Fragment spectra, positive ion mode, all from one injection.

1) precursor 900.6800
97.1012:2 146.9823:17[C2H5NaO4P+] 695.6363:16[C47H83O3+] 717.6176:49 718.6232:5 841.6107:100[C49H87NaO7P+ (C3H9N lost)] 842.6130:11 900.6831:18[precursor]
Best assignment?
Likely formula C52H96NO7P ([M+Na]+, ion C52H96NNaO7P+). tR 23.9 min.

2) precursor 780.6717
250.2539:14[C17H32N+] 252.2695:13[C17H34N+] 264.2691:100[C18H34N+] 265.2725:10 282.2799:12[C18H36NO+] 354.3743:3 602.6257:5[C41H80NO+] 618.6203:3
What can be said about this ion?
Likely formula C47H91NO8 ([M+H-H2O]+, ion C47H90NO7+). Likely class: Sphingolipids. tR 24.0 min.

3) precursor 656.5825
411.3539:19 439.3806:100[C27H51O4+] 439.9944:3 467.4169:23 638.6510:3 656.5853:3[precursor]
Annotation?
Level 3: TG 36:0 | C39H74O6 | [M+NH4]+. tR 24.4 min.

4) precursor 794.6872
252.2698:13[C17H34N+] 264.2693:100[C18H34N+] 265.2727:12 282.2801:12[C18H36NO+] 368.3901:3 614.6259:2 616.6419:5[C42H82NO+] 632.6368:3
Which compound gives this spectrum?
Likely formula C48H93NO8 ([M+H-H2O]+, ion C48H92NO7+). tR 24.4 min.

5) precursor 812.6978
184.0736:32 252.2687:10[C17H34N+] 264.2689:100[C18H34N+] 282.2795:14[C18H36NO+] 368.3886:2 614.6251:3 632.6345:5[C42H82NO2+]
What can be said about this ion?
Level 3: HexCer 18:1;O2/24:0 | C48H93NO8 | [M+H]+. tR 24.4 min.

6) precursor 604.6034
224.2384:3 236.2383:23[C16H30N+] 250.2542:3 252.2698:13[C17H34N+] 254.2491:4[C16H32NO+] 264.2694:100[C18H34N+] 265.2729:7 282.2802:22[C18H36NO+] 340.3589:2 586.5950:2
Annotation?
ceramide; Cer 18:1;O2/22:0; C40H79NO3; [M+H-H2O]+. tR 24.5 min.

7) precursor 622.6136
95.0854:5[C7H11+] 170.0741:6 236.2377:26[C16H30N+] 252.2688:12[C17H34N+] 254.2500:6 264.2692:100[C18H34N+] 282.2791:20[C18H36NO+] 455.9486:6 483.0789:6 622.6117:39[precursor]
Annotation?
Head-group and chain ions give ceramide: Cer 18:1;O2/22:0, C40H79NO3, [M+H]+. tR 24.5 min.

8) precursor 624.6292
95.0855:2[C7H11+] 238.2537:3[C16H32N+] 256.2644:7[C16H34NO+] 266.2850:15[C18H36N+] 284.2957:29[C18H38NO+] 302.3062:6[C18H40NO2+] 340.3583:15[C22H46NO+] 368.3896:4[C24H50NO+] 588.6101:7[C40H78NO+ (2 H2O lost)] 606.6197:100[C40H80NO2+ (H2O lost)]
Best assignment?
Cer 40:0;O2, C40H81NO3, [M+H]+ (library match). tR 24.8 min.

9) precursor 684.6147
95.0855:13[C7H11+] 109.1014:11[C8H13+] 183.1750:16[C12H23O+] 211.2063:7[C14H27O+] 411.3481:12[C25H47O4+] 439.3796:52[C27H51O4+] 440.3834:5 467.4106:100[C29H55O4+] 468.4140:11 495.4423:16[C31H59O4+]
Identity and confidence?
Level 3: TG 38:0 | C41H78O6 | [M+NH4]+. tR 25.2 min.

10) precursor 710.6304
95.0856:17[C7H11+] 109.1014:13[C8H13+] 155.1436:13[C10H19O+] 183.1750:17[C12H23O+] 411.3482:63[C25H47O4+] 439.3798:34[C27H51O4+] 465.3956:11[C29H53O4+] 493.4272:100[C31H57O4+] 494.4300:12 521.4583:55[C33H61O4+]
Identity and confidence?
triacylglycerol; TG 40:1; C43H80O6; [M+NH4]+. tR 25.2 min.

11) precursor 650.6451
93.0324:4 252.2682:11[C17H34N+] 264.2688:100[C18H34N+] 282.2802:25[C18H36NO+] 300.2895:9[C18H38NO2+] 632.6374:13[C42H82NO2+ (H2O lost)] 633.2421:4 650.6469:38[precursor]
Annotation?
Head-group and chain ions give ceramide: Cer 18:1;O2/24:0, C42H83NO3, [M+H]+. Double-bond positions are not determined. tR 25.3 min.

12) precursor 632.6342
252.2696:13[C17H34N+] 264.2691:100[C18H34N+] 265.2727:3 282.2799:21[C18H36NO+] 368.3900:3
What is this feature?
[M+H-H2O]+ of Cer 18:1;O2/24:0, C42H83NO3 (rule-based lipid annotation). tR 25.3 min.

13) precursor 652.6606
266.2852:18[C18H36N+] 284.2959:37[C18H38NO+] 302.3065:8[C18H40NO2+] 368.3901:18[C24H50NO+] 616.6422:7[C42H82NO+ (2 H2O lost)] 634.6515:100[C42H84NO2+ (H2O lost)] 635.6569:8
What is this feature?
Cer 42:0;O2, C42H85NO3, [M+H]+ (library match). Sum composition; the individual chains are not resolved. tR 25.6 min.

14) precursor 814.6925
95.0856:48[C7H11+] 109.1014:37[C8H13+] 121.1016:27[C9H13+] 261.2222:29[C18H29O+] 517.4274:98[C33H57O4+] 518.4302:29 519.4428:100[C33H59O4+] 520.4459:30 597.4897:71[C39H65O4+] 598.4940:26
What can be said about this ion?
Level 3: TG 48:5 | C51H88O6 | [M+NH4]+. tR 25.7 min.

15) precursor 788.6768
95.0856:88[C7H11+] 109.1014:73[C8H13+] 121.1015:56[C9H13+] 184.0739:82 489.3957:59[C31H53O4+] 491.4114:84[C31H55O4+] 495.4425:62[C31H59O4+] 545.4581:64[C35H61O4+] 547.4742:100[C35H63O4+] 601.5209:69[C39H69O4+]
What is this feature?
Lipid: TG 46:4 (C49H86O6, [M+NH4]+). tR 25.8 min.

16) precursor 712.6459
95.0855:15[C7H11+] 109.1014:14[C8H13+] 183.1749:17[C12H23O+] 239.2377:6[C16H31O+] 439.3796:46[C27H51O4+] 440.3832:10 467.4106:41[C29H55O4+] 468.4143:10 495.4424:100[C31H59O4+] 496.4453:25
What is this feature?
Level 3: TG 40:0 | C43H82O6 | [M+NH4]+. Only the total of carbons and double bonds is known. tR 25.9 min.

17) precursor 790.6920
95.0856:26[C7H11+] 109.1014:19[C8H13+] 491.4119:27[C31H55O4+] 493.4274:100[C31H57O4+] 494.4302:37 519.4431:60[C33H59O4+] 520.4463:23 573.4897:52[C37H65O4+] 574.4936:23 601.5212:21[C39H69O4+]
What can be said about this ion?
Lipid: TG 46:3 (C49H88O6, [M+NH4]+). tR 26.1 min.

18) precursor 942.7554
91.0542:68[C7H7+] 93.0698:48[C7H9+] 95.0855:64[C7H11+] 105.0700:52[C8H9+] 119.0857:70[C9H11+] 131.0859:60[C10H11+] 133.1015:60[C10H13+] 203.1800:50[C15H23+] 337.2748:100[C21H37O3+] 621.4894:46[C41H65O4+]
Annotation?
[M+NH4]+ of TG 58:11, C61H96O6 (rule-based lipid annotation). tR 26.1 min.

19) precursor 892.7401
91.0542:27[C7H7+] 93.0699:24[C7H9+] 95.0855:46[C7H11+] 109.1013:33[C8H13+] 119.0857:26[C9H11+] 121.1015:26[C9H13+] 547.4739:100[C35H63O4+] 573.4890:33[C37H65O4+] 595.4742:27[C39H63O4+] 647.5049:25[C43H67O4+]
What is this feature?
triacylglycerol; TG 54:8; C57H94O6; [M+NH4]+. tR 26.4 min.

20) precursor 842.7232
521.4539:100 543.4282:16[C34H57NO4+•] 545.4534:9 569.4564:9[C37H61O4+] 575.5030:36[C37H67O4+] 599.4848:8 601.5349:18 625.5258:13 807.7087:9 825.6951:92[C53H93O6+ (NH3 lost)]
Annotation?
Lipid: TG 50:5 (C53H92O6, [M+NH4]+). tR 26.6 min.

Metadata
Organism: Homo sapiens
Acquired on: LTQ Velos ETD
Method: LC-MS/MS lipidomics, positive mode
Material: blood plasma
Data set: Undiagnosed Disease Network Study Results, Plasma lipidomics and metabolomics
